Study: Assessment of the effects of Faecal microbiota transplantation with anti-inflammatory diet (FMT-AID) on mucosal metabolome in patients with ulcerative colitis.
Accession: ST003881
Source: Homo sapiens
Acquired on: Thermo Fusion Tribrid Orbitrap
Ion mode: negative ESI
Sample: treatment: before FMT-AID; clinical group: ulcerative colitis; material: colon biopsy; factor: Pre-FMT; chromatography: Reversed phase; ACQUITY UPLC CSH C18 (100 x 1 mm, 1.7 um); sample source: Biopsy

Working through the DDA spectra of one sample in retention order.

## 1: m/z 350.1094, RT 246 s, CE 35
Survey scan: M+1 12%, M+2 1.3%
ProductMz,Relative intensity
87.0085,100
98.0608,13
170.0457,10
Likely formula C13H21NO10 ([M-H]-, ion C13H20NO10-). Likely class: Organooxygen compounds.
Candidates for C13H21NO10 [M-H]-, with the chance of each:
N-Acetyl-9-O-acetylneuraminic acid, CC(=O)NC1C(O)CC(O)(C(=O)O)OC1C(O)C(O)COC(C)=O, p=0.47
7-O-Acetyl-N-acetylneuraminic acid, CC(=O)NC1C(O)CC(O)(C(=O)O)OC1C(OC(C)=O)C(O)CO, p=0.10
CC(=O)NC(C(O)CC(=O)C(=O)O)C(O)C(O)C(O)COC(C)=O, p=0.05
CC(=O)NC1C(O)CC(O)(C(=O)O)OC1C(O)C(CO)OC(C)=O, p=0.04
CC(=O)NC1C(OC(C)=O)CC(O)(C(=O)O)OC1C(O)C(O)CO, p=0.03
something else, p=0.31
Annotated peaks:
87.0085 C3H3O3-
98.0608 C5H8NO-
170.0457 C7H8NO4-

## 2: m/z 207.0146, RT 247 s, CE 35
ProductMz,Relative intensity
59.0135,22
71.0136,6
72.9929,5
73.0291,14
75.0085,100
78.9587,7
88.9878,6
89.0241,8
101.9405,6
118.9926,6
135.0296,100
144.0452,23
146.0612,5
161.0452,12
Likely formula C6H8O8 ([M-H]-, ion C6H7O8-).
Candidates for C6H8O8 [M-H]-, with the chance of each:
3,4-dihydroxy-2-oxalooxybutanoic acid, O=C(O)C(=O)OC(C(=O)O)C(O)CO, p=0.37
2,3-dihydroxy-4-oxalooxybutanoic acid, O=C(O)C(=O)OCC(O)C(O)C(=O)O (in silico), p=0.07
2,4-dihydroxy-3-oxalooxybutanoic acid, O=C(O)C(=O)OC(CO)C(O)C(=O)O (in silico), p=0.03
something else, p=0.53
Annotated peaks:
59.0135 C2H3O2-
71.0136 C3H3O2-
72.9929 C2HO3-
73.0291 C3H5O2-
75.0085 C2H3O3-
88.9878 C2HO4-
89.0241 C3H5O3-
135.0296 C4H7O5- (C2O3 lost)

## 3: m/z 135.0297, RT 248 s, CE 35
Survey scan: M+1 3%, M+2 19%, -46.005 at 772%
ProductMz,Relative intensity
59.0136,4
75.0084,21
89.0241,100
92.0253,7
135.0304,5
The ion is C4H7O5-. Possibly formed in the source.
Annotated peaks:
59.0136 C2H3O2- (C2H4O3 lost)
75.0084 C2H3O3- (C2H4O2 lost)
89.0241 C3H5O3- (CH2O2 lost)
135.0304 precursor

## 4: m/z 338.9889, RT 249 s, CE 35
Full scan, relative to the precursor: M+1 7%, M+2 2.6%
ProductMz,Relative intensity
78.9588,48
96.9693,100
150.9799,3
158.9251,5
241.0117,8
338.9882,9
Likely formula C6H14O12P2 ([M-H]-, ion C6H13O12P2-). Likely class: Organooxygen compounds.
Candidates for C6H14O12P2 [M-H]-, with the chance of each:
Fosfructose, O=P(O)(O)OCC1OC(O)(COP(=O)(O)O)C(O)C1O, p=0.30
1,6-di-O-phosphono-fructose, O=C(COP(=O)(O)O)C(O)C(O)C(O)COP(=O)(O)O, p=0.14
Fructose 2,6-bisphosphate, O=P(O)(O)OCC1OC(CO)(OP(=O)(O)O)C(O)C1O, p=0.13
something else, p=0.43
Annotated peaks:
78.9588 O3P-
96.9693 H2O4P-
241.0117 C6H10O8P- (H3PO4 lost)
338.9882 precursor

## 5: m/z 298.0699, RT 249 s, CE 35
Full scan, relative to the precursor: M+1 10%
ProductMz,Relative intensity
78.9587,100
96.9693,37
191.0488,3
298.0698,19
The ion is C9H17NO8P-.
Annotated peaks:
78.9587 O3P-
96.9693 H2O4P-
298.0698 precursor

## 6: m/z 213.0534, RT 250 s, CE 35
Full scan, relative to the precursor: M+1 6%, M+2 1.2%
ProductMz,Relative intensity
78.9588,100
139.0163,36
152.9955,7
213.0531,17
The ion is C6H14O6P-.
Annotated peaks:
78.9588 O3P-
139.0163 C3H8O4P- (C3H6O2 lost)
152.9955 C3H6O5P- (C3H8O lost)
213.0531 precursor

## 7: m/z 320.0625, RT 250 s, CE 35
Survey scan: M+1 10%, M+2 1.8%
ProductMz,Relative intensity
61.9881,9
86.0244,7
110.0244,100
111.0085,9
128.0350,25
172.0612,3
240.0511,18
Likely formula C11H15NO10 ([M-H]-, ion C11H14NO10-). Likely class: Carboxylic acids and derivatives.
Candidates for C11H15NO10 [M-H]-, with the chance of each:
O=C(O)CCC(NC(=O)CC(O)(CC(=O)O)C(=O)O)C(=O)O, p=0.47
O=C(O)CCC(NC(=O)C(O)(CC(=O)O)CC(=O)O)C(=O)O, p=0.30
something else, p=0.23
Annotated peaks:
86.0244 C3H4NO2-
110.0244 C5H4NO2-
111.0085 C5H3O3-
128.0350 C5H6NO3-
240.0511 C10H10NO6- (CH4O4 lost)

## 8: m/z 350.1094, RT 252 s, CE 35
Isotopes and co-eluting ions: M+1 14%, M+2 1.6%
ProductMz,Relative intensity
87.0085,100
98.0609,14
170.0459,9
Likely formula C13H21NO10 ([M-H]-, ion C13H20NO10-). Likely class: Organooxygen compounds.
Candidates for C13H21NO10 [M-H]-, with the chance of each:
N-Acetyl-9-O-acetylneuraminic acid, CC(=O)NC1C(O)CC(O)(C(=O)O)OC1C(O)C(O)COC(C)=O, p=0.47
7-O-Acetyl-N-acetylneuraminic acid, CC(=O)NC1C(O)CC(O)(C(=O)O)OC1C(OC(C)=O)C(O)CO, p=0.10
CC(=O)NC(C(O)CC(=O)C(=O)O)C(O)C(O)C(O)COC(C)=O, p=0.05
CC(=O)NC1C(O)CC(O)(C(=O)O)OC1C(O)C(CO)OC(C)=O, p=0.04
CC(=O)NC1C(OC(C)=O)CC(O)(C(=O)O)OC1C(O)C(O)CO, p=0.03
something else, p=0.31
Annotated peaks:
87.0085 C3H3O3-
98.0609 C5H8NO-
170.0459 C7H8NO4-

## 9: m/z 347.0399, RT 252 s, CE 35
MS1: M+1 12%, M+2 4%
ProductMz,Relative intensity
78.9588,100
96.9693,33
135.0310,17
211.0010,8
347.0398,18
Level 2: Inosine-5'-monophosphate | C10H13N4O8P | [M-H]- | O=c1[nH]cnc2c1ncn2C1OC(COP(=O)(O)O)C(O)C1O Regioisomers cannot be ruled out by MS2. (Nucleosides, nucleotides, and analogues / Purine nucleotides).
Annotated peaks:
78.9588 O3P- metaphosphate
96.9693 H2O4P- dihydrogen phosphate
135.0310 C5H3N4O- (piece *n1cnc2c(=O)[nH]cnc21)
211.0010 C5H8O7P- (piece *C1OC(COP(=O)(O)O)C(O)C1O)
347.0398 precursor

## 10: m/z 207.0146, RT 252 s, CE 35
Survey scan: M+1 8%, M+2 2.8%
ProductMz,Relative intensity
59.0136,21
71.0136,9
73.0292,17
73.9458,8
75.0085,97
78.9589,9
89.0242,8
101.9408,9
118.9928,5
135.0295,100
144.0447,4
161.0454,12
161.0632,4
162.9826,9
Likely formula C6H8O8 ([M-H]-, ion C6H7O8-).
Candidates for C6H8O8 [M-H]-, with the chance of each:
3,4-dihydroxy-2-oxalooxybutanoic acid, O=C(O)C(=O)OC(C(=O)O)C(O)CO, p=0.37
2,3-dihydroxy-4-oxalooxybutanoic acid, O=C(O)C(=O)OCC(O)C(O)C(=O)O (in silico), p=0.07
2,4-dihydroxy-3-oxalooxybutanoic acid, O=C(O)C(=O)OC(CO)C(O)C(=O)O (in silico), p=0.03
something else, p=0.53
Annotated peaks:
59.0136 C2H3O2-
71.0136 C3H3O2-
73.0292 C3H5O2-
75.0085 C2H3O3-
89.0242 C3H5O3-
135.0295 C4H7O5- (C2O3 lost)

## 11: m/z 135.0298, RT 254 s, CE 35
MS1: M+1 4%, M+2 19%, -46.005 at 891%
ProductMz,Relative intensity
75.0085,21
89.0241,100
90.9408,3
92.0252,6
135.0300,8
The ion is C4H7O5-. Possibly formed in the source.
Annotated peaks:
75.0085 C2H3O3- (C2H4O2 lost)
89.0241 C3H5O3- (CH2O2 lost)
135.0300 precursor

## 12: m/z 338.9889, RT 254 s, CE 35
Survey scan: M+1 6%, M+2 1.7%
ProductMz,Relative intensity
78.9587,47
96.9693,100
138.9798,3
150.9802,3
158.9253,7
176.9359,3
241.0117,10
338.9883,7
Likely formula C6H14O12P2 ([M-H]-, ion C6H13O12P2-). Likely class: Organooxygen compounds.
Candidates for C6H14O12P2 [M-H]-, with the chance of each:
Fosfructose, O=P(O)(O)OCC1OC(O)(COP(=O)(O)O)C(O)C1O, p=0.30
1,6-di-O-phosphono-fructose, O=C(COP(=O)(O)O)C(O)C(O)C(O)COP(=O)(O)O, p=0.14
Fructose 2,6-bisphosphate, O=P(O)(O)OCC1OC(CO)(OP(=O)(O)O)C(O)C1O, p=0.13
something else, p=0.43
Annotated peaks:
78.9587 O3P-
96.9693 H2O4P-
241.0117 C6H10O8P- (H3PO4 lost)
338.9883 precursor

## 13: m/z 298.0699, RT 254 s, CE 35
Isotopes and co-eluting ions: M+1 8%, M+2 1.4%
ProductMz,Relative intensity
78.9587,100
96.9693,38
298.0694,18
The ion is C9H17NO8P-.
Annotated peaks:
78.9587 O3P-
96.9693 H2O4P-
298.0694 precursor

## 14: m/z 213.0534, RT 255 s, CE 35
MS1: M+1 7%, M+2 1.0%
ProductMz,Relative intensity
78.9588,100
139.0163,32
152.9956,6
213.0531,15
The ion is C6H14O6P-.
Annotated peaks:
78.9588 O3P-
139.0163 C3H8O4P- (C3H6O2 lost)
152.9956 C3H6O5P- (C3H8O lost)
213.0531 precursor

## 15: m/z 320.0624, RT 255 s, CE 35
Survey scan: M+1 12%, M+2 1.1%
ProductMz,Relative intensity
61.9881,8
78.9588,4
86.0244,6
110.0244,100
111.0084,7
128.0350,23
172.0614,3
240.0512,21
Likely formula C11H15NO10 ([M-H]-, ion C11H14NO10-). Likely class: Carboxylic acids and derivatives.
Candidates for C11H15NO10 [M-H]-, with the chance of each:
O=C(O)CCC(NC(=O)CC(O)(CC(=O)O)C(=O)O)C(=O)O, p=0.47
O=C(O)CCC(NC(=O)C(O)(CC(=O)O)CC(=O)O)C(=O)O, p=0.30
something else, p=0.23
Annotated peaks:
86.0244 C3H4NO2-
110.0244 C5H4NO2-
111.0084 C5H3O3-
128.0350 C5H6NO3-
240.0512 C10H10NO6- (CH4O4 lost)

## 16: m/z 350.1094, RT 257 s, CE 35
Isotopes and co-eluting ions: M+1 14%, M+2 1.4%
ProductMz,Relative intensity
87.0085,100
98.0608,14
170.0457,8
Likely formula C13H21NO10 ([M-H]-, ion C13H20NO10-). Likely class: Organooxygen compounds.
Candidates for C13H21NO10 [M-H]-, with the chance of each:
N-Acetyl-9-O-acetylneuraminic acid, CC(=O)NC1C(O)CC(O)(C(=O)O)OC1C(O)C(O)COC(C)=O, p=0.47
7-O-Acetyl-N-acetylneuraminic acid, CC(=O)NC1C(O)CC(O)(C(=O)O)OC1C(OC(C)=O)C(O)CO, p=0.10
CC(=O)NC(C(O)CC(=O)C(=O)O)C(O)C(O)C(O)COC(C)=O, p=0.05
CC(=O)NC1C(O)CC(O)(C(=O)O)OC1C(O)C(CO)OC(C)=O, p=0.04
CC(=O)NC1C(OC(C)=O)CC(O)(C(=O)O)OC1C(O)C(O)CO, p=0.03
something else, p=0.31
Annotated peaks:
87.0085 C3H3O3-
98.0608 C5H8NO-
170.0457 C7H8NO4-

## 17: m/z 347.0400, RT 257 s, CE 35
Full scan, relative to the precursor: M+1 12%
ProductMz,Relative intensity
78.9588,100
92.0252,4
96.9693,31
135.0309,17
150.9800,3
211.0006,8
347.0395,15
[M-H]-, C10H13N4O8P, O=c1[nH]cnc2c1ncn2C1OC(COP(=O)(O)O)C(O)C1O, Inosine-5'-monophosphate [level 2]. (Nucleosides, nucleotides, and analogues / Purine nucleotides).
Annotated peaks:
78.9588 O3P- metaphosphate
92.0252 C4H2N3-
96.9693 H2O4P- dihydrogen phosphate
135.0309 C5H3N4O- (piece *n1cnc2c(=O)[nH]cnc21)
150.9800 C3H4O5P-
211.0006 C5H8O7P- (piece *C1OC(COP(=O)(O)O)C(O)C1O)
347.0395 precursor

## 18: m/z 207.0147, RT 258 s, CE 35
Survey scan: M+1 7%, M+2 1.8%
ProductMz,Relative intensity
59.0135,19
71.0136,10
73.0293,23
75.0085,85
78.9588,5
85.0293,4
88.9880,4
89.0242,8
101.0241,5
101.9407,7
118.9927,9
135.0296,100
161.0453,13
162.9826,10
Likely formula C6H8O8 ([M-H]-, ion C6H7O8-).
Candidates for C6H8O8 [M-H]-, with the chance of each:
3,4-dihydroxy-2-oxalooxybutanoic acid, O=C(O)C(=O)OC(C(=O)O)C(O)CO, p=0.37
2,3-dihydroxy-4-oxalooxybutanoic acid, O=C(O)C(=O)OCC(O)C(O)C(=O)O (in silico), p=0.07
2,4-dihydroxy-3-oxalooxybutanoic acid, O=C(O)C(=O)OC(CO)C(O)C(=O)O (in silico), p=0.03
something else, p=0.53
Annotated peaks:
59.0135 C2H3O2-
71.0136 C3H3O2-
73.0293 C3H5O2-
75.0085 C2H3O3-
88.9880 C2HO4-
89.0242 C3H5O3-
101.0241 C4H5O3-
135.0296 C4H7O5- (C2O3 lost)

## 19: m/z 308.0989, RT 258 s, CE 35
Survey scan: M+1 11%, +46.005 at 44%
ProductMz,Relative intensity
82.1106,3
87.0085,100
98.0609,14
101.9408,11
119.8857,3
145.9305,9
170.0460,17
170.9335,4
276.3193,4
Likely formula C11H19NO9 ([M-H]-, ion C11H18NO9-). Likely class: Organooxygen compounds.
Candidates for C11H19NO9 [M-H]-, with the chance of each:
N-acetylneuraminate, CC(=O)NC1C(O)CC(O)(C(=O)O)OC1C(O)C(O)CO, p=0.30
Aceneuramic acid, CC(=O)NC(C(O)CC(=O)C(=O)O)C(O)C(O)C(O)CO, p=0.10
something else, p=0.60
Annotated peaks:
87.0085 C3H3O3-
98.0609 C5H8NO-
170.0460 C7H8NO4-

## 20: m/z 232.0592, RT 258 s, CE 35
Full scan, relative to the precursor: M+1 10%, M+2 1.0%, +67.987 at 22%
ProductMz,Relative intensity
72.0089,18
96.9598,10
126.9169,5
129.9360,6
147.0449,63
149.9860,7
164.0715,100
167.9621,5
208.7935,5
Best structure, with high confidence: Phenylalanine, NC(Cc1ccccc1)C(=O)O (C9H11NO2, [M-H+HCOONa]-). Likely class: Carboxylic acids and derivatives. Another ion of the same compound would help confirm this.
Annotated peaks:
72.0089 C2H2NO2-
147.0449 C9H7O2- (piece *C(Cc1ccccc1)C(=O)O)
164.0715 C9H10NO2- (CHNaO2 lost)

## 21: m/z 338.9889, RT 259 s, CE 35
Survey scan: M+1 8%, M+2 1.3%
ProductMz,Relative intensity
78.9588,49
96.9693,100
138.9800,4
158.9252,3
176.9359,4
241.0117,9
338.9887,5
Likely formula C6H14O12P2 ([M-H]-, ion C6H13O12P2-). Likely class: Organooxygen compounds.
Candidates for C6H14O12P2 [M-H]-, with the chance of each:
Fosfructose, O=P(O)(O)OCC1OC(O)(COP(=O)(O)O)C(O)C1O, p=0.30
1,6-di-O-phosphono-fructose, O=C(COP(=O)(O)O)C(O)C(O)C(O)COP(=O)(O)O, p=0.14
Fructose 2,6-bisphosphate, O=P(O)(O)OCC1OC(CO)(OP(=O)(O)O)C(O)C1O, p=0.13
something else, p=0.43
Annotated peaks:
78.9588 O3P-
96.9693 H2O4P-
241.0117 C6H10O8P- (H3PO4 lost)
338.9887 precursor

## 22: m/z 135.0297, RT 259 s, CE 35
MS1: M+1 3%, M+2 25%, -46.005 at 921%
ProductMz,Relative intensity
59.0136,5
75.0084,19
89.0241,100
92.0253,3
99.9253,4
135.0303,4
The ion is C4H7O5-. Possibly formed in the source.
Annotated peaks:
59.0136 C2H3O2- (C2H4O3 lost)
75.0084 C2H3O3- (C2H4O2 lost)
89.0241 C3H5O3- (CH2O2 lost)
135.0303 precursor

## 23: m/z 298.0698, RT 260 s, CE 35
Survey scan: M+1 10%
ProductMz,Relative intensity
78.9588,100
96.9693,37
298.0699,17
The ion is C9H17NO8P-.
Annotated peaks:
78.9588 O3P-
96.9693 H2O4P-
298.0699 precursor

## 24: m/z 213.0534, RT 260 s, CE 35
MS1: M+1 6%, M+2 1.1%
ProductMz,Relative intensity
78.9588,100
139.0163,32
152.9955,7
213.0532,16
The ion is C6H14O6P-.
Annotated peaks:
78.9588 O3P-
139.0163 C3H8O4P- (C3H6O2 lost)
152.9955 C3H6O5P- (C3H8O lost)
213.0532 precursor

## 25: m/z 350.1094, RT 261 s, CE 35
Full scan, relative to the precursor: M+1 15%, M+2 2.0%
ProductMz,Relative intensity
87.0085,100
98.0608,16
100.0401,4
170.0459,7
Likely formula C13H21NO10 ([M-H]-, ion C13H20NO10-). Likely class: Organooxygen compounds.
Candidates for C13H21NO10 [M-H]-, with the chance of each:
N-Acetyl-9-O-acetylneuraminic acid, CC(=O)NC1C(O)CC(O)(C(=O)O)OC1C(O)C(O)COC(C)=O, p=0.47
7-O-Acetyl-N-acetylneuraminic acid, CC(=O)NC1C(O)CC(O)(C(=O)O)OC1C(OC(C)=O)C(O)CO, p=0.10
CC(=O)NC(C(O)CC(=O)C(=O)O)C(O)C(O)C(O)COC(C)=O, p=0.05
CC(=O)NC1C(O)CC(O)(C(=O)O)OC1C(O)C(CO)OC(C)=O, p=0.04
CC(=O)NC1C(OC(C)=O)CC(O)(C(=O)O)OC1C(O)C(O)CO, p=0.03
something else, p=0.31
Annotated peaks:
87.0085 C3H3O3-
98.0608 C5H8NO-
100.0401 C4H6NO2-
170.0459 C7H8NO4-

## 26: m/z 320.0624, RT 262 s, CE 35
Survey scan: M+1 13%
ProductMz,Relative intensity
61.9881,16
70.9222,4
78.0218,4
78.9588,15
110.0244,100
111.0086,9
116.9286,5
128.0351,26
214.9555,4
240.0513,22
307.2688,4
Ion formula probably C11H14NO10-.
Annotated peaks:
110.0244 C5H4NO2-
111.0086 C5H3O3-
128.0351 C5H6NO3-
240.0513 C10H10NO6- (CH4O4 lost)

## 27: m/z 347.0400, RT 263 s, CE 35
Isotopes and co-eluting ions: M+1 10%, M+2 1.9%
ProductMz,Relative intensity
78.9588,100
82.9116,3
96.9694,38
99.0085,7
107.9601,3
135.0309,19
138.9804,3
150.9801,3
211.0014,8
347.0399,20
Inosine-5'-monophosphate, C10H13N4O8P, [M-H]-, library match (level 2). SMILES O=P(O)(O)OCC1OC(n2cnc3c(=O)[nH]cnc32)C(O)C1O. Class: Nucleosides, nucleotides, and analogues / Purine nucleotides.
Annotated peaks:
78.9588 O3P- metaphosphate
96.9694 H2O4P- dihydrogen phosphate
135.0309 C5H3N4O- (piece *n1cnc2c(=O)[nH]cnc21)
150.9801 C3H4O5P-
347.0399 precursor

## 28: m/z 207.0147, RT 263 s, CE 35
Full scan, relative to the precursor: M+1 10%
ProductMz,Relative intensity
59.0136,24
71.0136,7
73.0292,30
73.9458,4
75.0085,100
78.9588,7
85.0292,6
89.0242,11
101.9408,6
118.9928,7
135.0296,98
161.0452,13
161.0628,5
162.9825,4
Likely formula C6H8O8 ([M-H]-, ion C6H7O8-).
Candidates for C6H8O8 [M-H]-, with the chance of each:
3,4-dihydroxy-2-oxalooxybutanoic acid, O=C(O)C(=O)OC(C(=O)O)C(O)CO, p=0.37
2,3-dihydroxy-4-oxalooxybutanoic acid, O=C(O)C(=O)OCC(O)C(O)C(=O)O (in silico), p=0.07
2,4-dihydroxy-3-oxalooxybutanoic acid, O=C(O)C(=O)OC(CO)C(O)C(=O)O (in silico), p=0.03
something else, p=0.53
Annotated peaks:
59.0136 C2H3O2-
71.0136 C3H3O2-
73.0292 C3H5O2-
75.0085 C2H3O3-
85.0292 C4H5O2-
89.0242 C3H5O3-
135.0296 C4H7O5- (C2O3 lost)

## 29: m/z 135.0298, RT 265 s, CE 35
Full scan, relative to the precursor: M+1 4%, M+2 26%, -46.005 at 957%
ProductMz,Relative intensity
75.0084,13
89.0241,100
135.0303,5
The ion is C4H7O5-. Possibly formed in the source.
Annotated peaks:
75.0084 C2H3O3- (C2H4O2 lost)
89.0241 C3H5O3- (CH2O2 lost)
135.0303 precursor

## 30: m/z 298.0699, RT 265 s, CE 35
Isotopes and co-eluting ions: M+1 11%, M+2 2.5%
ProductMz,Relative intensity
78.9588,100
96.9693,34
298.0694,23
The ion is C9H17NO8P-. Likely class: Carboxylic acids and derivatives.
Annotated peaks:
78.9588 O3P-
96.9693 H2O4P-
298.0694 precursor

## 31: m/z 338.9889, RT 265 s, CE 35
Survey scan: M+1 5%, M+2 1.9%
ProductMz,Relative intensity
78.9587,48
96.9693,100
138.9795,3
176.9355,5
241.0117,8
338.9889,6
Likely formula C6H14O12P2 ([M-H]-, ion C6H13O12P2-). Likely class: Organooxygen compounds.
Candidates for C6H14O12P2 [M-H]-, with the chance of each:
Fosfructose, O=P(O)(O)OCC1OC(O)(COP(=O)(O)O)C(O)C1O, p=0.30
1,6-di-O-phosphono-fructose, O=C(COP(=O)(O)O)C(O)C(O)C(O)COP(=O)(O)O, p=0.14
Fructose 2,6-bisphosphate, O=P(O)(O)OCC1OC(CO)(OP(=O)(O)O)C(O)C1O, p=0.13
something else, p=0.43
Annotated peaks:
78.9587 O3P-
96.9693 H2O4P-
241.0117 C6H10O8P- (H3PO4 lost)
338.9889 precursor

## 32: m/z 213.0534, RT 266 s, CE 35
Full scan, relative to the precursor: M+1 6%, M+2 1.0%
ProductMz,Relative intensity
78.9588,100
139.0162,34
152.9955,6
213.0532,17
The ion is C6H14O6P-.
Annotated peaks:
78.9588 O3P-
139.0162 C3H8O4P- (C3H6O2 lost)
152.9955 C3H6O5P- (C3H8O lost)
213.0532 precursor

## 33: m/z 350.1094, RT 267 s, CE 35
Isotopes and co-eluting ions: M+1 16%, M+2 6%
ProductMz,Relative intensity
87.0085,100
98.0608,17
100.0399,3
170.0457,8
Likely formula C13H21NO10 ([M-H]-, ion C13H20NO10-). Likely class: Organooxygen compounds.
Candidates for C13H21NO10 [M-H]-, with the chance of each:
N-Acetyl-9-O-acetylneuraminic acid, CC(=O)NC1C(O)CC(O)(C(=O)O)OC1C(O)C(O)COC(C)=O, p=0.47
7-O-Acetyl-N-acetylneuraminic acid, CC(=O)NC1C(O)CC(O)(C(=O)O)OC1C(OC(C)=O)C(O)CO, p=0.10
CC(=O)NC(C(O)CC(=O)C(=O)O)C(O)C(O)C(O)COC(C)=O, p=0.05
CC(=O)NC1C(O)CC(O)(C(=O)O)OC1C(O)C(CO)OC(C)=O, p=0.04
CC(=O)NC1C(OC(C)=O)CC(O)(C(=O)O)OC1C(O)C(O)CO, p=0.03
something else, p=0.31
Annotated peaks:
87.0085 C3H3O3-
98.0608 C5H8NO-
170.0457 C7H8NO4-
